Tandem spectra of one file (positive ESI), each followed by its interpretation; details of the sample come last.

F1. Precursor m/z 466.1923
70.066	4
72.081	8
84.081	4
85.029	15 = C4H5O2+
86.097	12
107.050	100 = C7H7O+
108.053	5
123.045	7 = C7H7O2+
127.039	4
129.103	3
137.060	8 = C8H9O2+
143.107	3
161.060	4
167.071	20 = C9H11O3+
191.071	3
205.086	4
223.096	15
287.113	25 = C13H19O7+
Annotation: Ion C19H32NO12+, likely [M+NH4]+ of C19H28O12; structure open. It comes off at 4.6 min.

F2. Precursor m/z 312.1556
69.034	3
70.066	100 = C4H8N+
71.069	5
81.034	3
85.029	4 = C4H5O2+
97.029	3
100.040	3
109.029	4 = C6H5O2+
116.071	11 = C5H10NO2+
121.065	2
127.039	4
177.055	3
187.061	13 = C8H11O5+
197.092	12 = C9H13N2O3+
205.071	7
213.124	40 = C10H17N2O3+ (loss of C4H5NO2)
214.127	5
312.153	3 = C14H22N3O5+ (precursor)
Annotation: Ion C14H22N3O5+, likely [M+H]+ of C14H21N3O5; structure open. Likely class: Polypeptides. It comes off at 4.6 min.
Candidates for C14H21N3O5 [M+H]+, with the chance of each: 0.20 CC(=O)NCC(=O)N1CCCC1C(=O)N1CCCC1C(=O)O (in silico) | 0.80 not listed

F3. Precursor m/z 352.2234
72.082	78 = C4H10N+
73.085	4
84.045	5 = C4H6NO+
86.061	12 = C4H8NO+
86.097	4 = C5H12N+
91.055	11 = C7H7+
112.113	5 = C7H14N+
129.139	8 = C7H17N2+
179.071	5 = C10H11O3+
204.102	5 = C12H14NO2+
228.104	5
246.114	10
264.123	47 = C14H18NO4+ (loss of C4H12N2)
265.128	9
281.150	9
335.125	8
335.197	18 = C18H27N2O4+ (loss of NH3)
352.224	100 = C18H30N3O4+ (precursor)
Annotation: Ion C18H30N3O4+, likely [M+H]+ of C18H29N3O4; structure open. It comes off at 4.6 min.

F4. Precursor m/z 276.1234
69.034	23 = C4H5O+
84.045	32 = C4H6NO+
85.029	53 = C4H5O2+
93.070	20 = C7H9+
115.076	23 = C6H11O2+
126.055	25 = C6H8NO2+
127.039	28 = C6H7O3+
130.065	20 = C9H8N+
137.060	39 = C8H9O2+
138.055	51 = C7H8NO2+
144.081	97 = C10H10N+
156.081	63 = C11H10N+
168.081	36 = C12H10N+
230.139	22
258.077	44
258.113	25 = C15H16NO3+ (loss of H2O)
259.073	30
276.123	100 = C15H18NO4+ (precursor)
Annotation: Ion formula C15H18NO4+; adduct and structure open. It comes off at 4.6 min.

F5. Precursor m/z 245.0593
70.066	3
80.050	10 = C5H6N+
93.070	2
108.045	5 = C6H6NO+
112.076	4 = C6H10NO+
114.038	12 = C5H8NS+
121.065	33 = C8H9O+
126.055	16 = C6H8NO2+
142.032	100 = C6H8NOS+
143.036	8
170.027	25 = C7H8NO2S+ (loss of C2H5NO2)
171.031	3
182.064	12
199.054	4 = C8H11N2O2S+ (loss of CH2O2)
210.059	5
227.049	3
228.069	15
245.060	7 = C9H13N2O4S+ (precursor)
Annotation: Ion C9H13N2O4S+, likely [M+H]+ of C9H12N2O4S; structure open. Likely class: Carboxylic acids and derivatives. It comes off at 4.6 min.
Candidates for C9H12N2O4S [M+H]+, with the chance of each: 0.10 O=C(O)CNC(=O)C1CSC2CCC(=O)N21 (in silico) | 0.05 O=C(O)CNC(=O)C12CCC(=O)N1CCS2 (in silico) | 0.85 not listed

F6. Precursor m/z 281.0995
70.066	2
74.061	2
102.056	1
107.050	2
119.036	1
120.066	9 = C4H10NO3+
132.081	2
136.062	100 = C5H6N5+
137.067	5
162.041	59 = C6H4N5O+
163.046	4
167.045	2
178.087	2
208.007	3
218.077	2
236.092	4
264.086	5
281.099	15 = C10H13N6O4+ (precursor)
Annotation: Ion C10H13N6O4+, likely [M+H]+ of C10H12N6O4; structure open. It comes off at 4.6 min.
Candidates for C10H12N6O4 [M+H]+, with the chance of each: 0.61 3-hydroxy-2-(7H-purin-6-ylcarbamoylamino)butanoic acid, CC(O)C(NC(=O)Nc1ncnc2nc[nH]c12)C(=O)O | 0.39 not listed

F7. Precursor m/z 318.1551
81.034	16 = C5H5O+
84.045	20 = C4H6NO+
84.081	100 = C5H10N+
86.097	59 = C5H12N+
88.040	18 = C3H6NO2+
121.065	20 = C8H9O+
125.048	45 = C6H7NO2+•
127.039	20 = C6H7O3+
130.065	21 = C9H8N+
132.102	16 = C6H14NO2+
142.123	22 = C8H16NO+
156.102	14 = C8H14NO2+
157.076	55
194.118	31 = C11H16NO2+
272.150	20 = C13H22NO5+ (loss of CH2O2)
300.145	54 = C14H22NO6+ (loss of H2O)
301.119	61
318.158	53 = C14H24NO7+ (precursor)
Annotation: Ion formula C14H24NO7+; adduct and structure open. It comes off at 4.6 min.

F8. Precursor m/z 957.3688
84.045	11 = C4H6NO+
96.045	8 = C5H6NO+
98.061	7 = C5H8NO+
109.029	4 = C6H5O2+
126.055	35 = C6H8NO2+
138.055	100 = C7H8NO2+
139.059	9
144.066	16 = C6H10NO3+
168.066	24 = C8H10NO3+
186.076	17 = C8H12NO4+
204.087	49 = C8H14NO5+
205.090	3
222.097	6 = C8H16NO6+
276.109	7 = C11H18NO7+
479.188	29
480.193	9
682.267	15
683.269	6
Annotation: Ion formula C38H61N4O24+; adduct and structure open. Likely class: Organooxygen compounds. It comes off at 4.6 min.
Candidates, with the chance of each: 0.27 CC(=O)NC1C(OC2C(CO)OC(OC3C(CO)OC(OC4C5COC(O5)C(NC(C)=O)C4OC(C)C(=O)O)C(NC(C)=O)C3O)C(NC(C)=O)C2OC(C)C(=O)O)OC(CO)C(O)C1O as [M+H]+ | 0.11 opyranose, CC(=O)NC1C(OC2C(CO)OC(OC3C(CO)OC(OC4C(CO)OC(O)C(NC(C)=O)C4OC(C)C(=O)O)C(NC(C)=O)C3O)C(NC(C)=O)C2OC(C)C(=O)O)OC(CO)C(O)C1O as [M+H-H2O]+ | 0.08 CC(=O)NC1C(O)OC(CO)C(OC2OC(CO)C(OC3OC(CO)C(OC4OC(CO)C(O)C(OC(C)C(=O)O)C4NC(C)=O)C(O)C3NC(C)=O)C(OC(C)C(=O)O)C2NC(C)=O)C1O as [M+H-H2O]+ | 0.54 not listed

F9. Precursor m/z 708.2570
61.029	3
69.034	20 = C4H5O+
81.034	16 = C5H5O+
85.029	65 = C4H5O2+
91.040	6 = C3H7O3+
97.029	17 = C5H5O2+
99.045	11 = C5H7O2+
109.029	41 = C6H5O2+
127.039	47 = C6H7O3+
145.050	26 = C6H9O4+
163.060	40 = C6H11O5+
187.061	100 = C8H11O5+
188.064	7
205.071	70 = C8H13O6+
206.074	7
325.115	12 = C12H21O10+
349.113	19
367.123	4
Annotation: Ion C26H46NO21+, likely [M+NH4]+ of C26H42O21; structure open. Likely class: Organooxygen compounds. It comes off at 4.7 min.

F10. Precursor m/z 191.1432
91.055	12 = C7H7+
105.070	42 = C8H9+ (loss of C5H10O)
107.086	25 = C8H11+ (loss of C5H8O)
119.086	18 = C9H11+ (loss of C4H8O)
121.102	18 = C9H13+ (loss of C4H6O)
131.086	30 = C10H11+ (loss of C3H8O)
133.065	33 = C9H9O+ (loss of C4H10)
133.102	100 = C10H13+ (loss of C3H6O)
134.105	17
135.081	14 = C9H11O+ (loss of C4H8)
145.102	19 = C11H13+ (loss of C2H6O)
147.117	12 = C11H15+ (loss of C2H4O)
149.133	30 = C11H17+ (loss of C2H2O)
158.109	13 = C12H14+•
164.070	12
173.133	61 = C13H17+ (loss of H2O)
174.136	15
191.143	47 = C13H19O+ (precursor)
Annotation: Ion formula C13H19O+; adduct and structure open. It comes off at 4.6 min.
Candidates for C13H18O [M+H]+, with the chance of each: 0.10 4-(2,6,6-trimethylcyclohex-2-en-1-ylidene)but-3-en-2-one, CC(=O)C=C=C1C(C)=CCCC1(C)C | 0.04 4-(2,4,4-trimethylcyclohexa-1,5-dien-1-yl)but-3-en-2-one, CC(=O)C=CC1=C(C)CC(C)(C)C=C1 | 0.86 not listed

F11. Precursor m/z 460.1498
61.012	18 = C2H5S+
69.034	6 = C4H5O+
70.066	6 = C4H8N+
72.082	3
81.034	2
84.081	4 = C5H10N+
85.029	11 = C4H5O2+
86.097	3
97.029	12 = C5H5O2+
127.039	3
129.103	7 = C6H13N2O+
136.062	100 = C5H6N5+
137.060	4
137.067	2
145.032	8 = C6H9O2S+
145.050	2
163.043	7 = C6H11O3S+
460.149	30 = C17H26N5O8S+ (precursor)
Annotation: Ion formula C17H26N5O8S+; adduct and structure open. Likely class: 5'-deoxyribonucleosides. It comes off at 4.6 min.

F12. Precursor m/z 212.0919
70.066	100 = C4H8N+
82.066	59 = C5H8N+
98.061	21 = C5H8NO+
116.071	18 = C5H10NO2+ (loss of C5H4O2)
125.060	46 = C7H9O2+ (loss of C3H5NO2)
125.108	32
135.092	20
149.060	23 = C9H9O2+ (loss of CH5NO2)
150.055	39 = C8H8NO2+ (loss of C2H6O2)
151.039	65 = C8H7O3+ (loss of C2H7NO)
153.055	18 = C8H9O3+ (loss of C2H5NO)
177.103	31
178.050	31 = C9H8NO3+ (loss of CH6O)
194.082	30 = C10H12NO3+ (loss of H2O)
195.064	27
195.114	21
196.061	26 = C9H10NO4+ (loss of CH4)
212.092	43 = C10H14NO4+ (precursor)
Annotation: Ion C10H14NO4+, likely [M+H]+ of C10H13NO4; structure open. It comes off at 4.6 min.
Candidates for C10H13NO4 [M+H]+, with the chance of each: 0.07 methyldopa, CC(N)(Cc1ccc(O)c(O)c1)C(=O)O | 0.03 5-hydroxy-3-methyl-tyrosine, Cc1cc(CC(N)C(=O)O)cc(O)c1O | 0.90 not listed

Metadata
Organism: Cyrtopodium glutiniferum
Acquired on: Q Exactive Plus
Study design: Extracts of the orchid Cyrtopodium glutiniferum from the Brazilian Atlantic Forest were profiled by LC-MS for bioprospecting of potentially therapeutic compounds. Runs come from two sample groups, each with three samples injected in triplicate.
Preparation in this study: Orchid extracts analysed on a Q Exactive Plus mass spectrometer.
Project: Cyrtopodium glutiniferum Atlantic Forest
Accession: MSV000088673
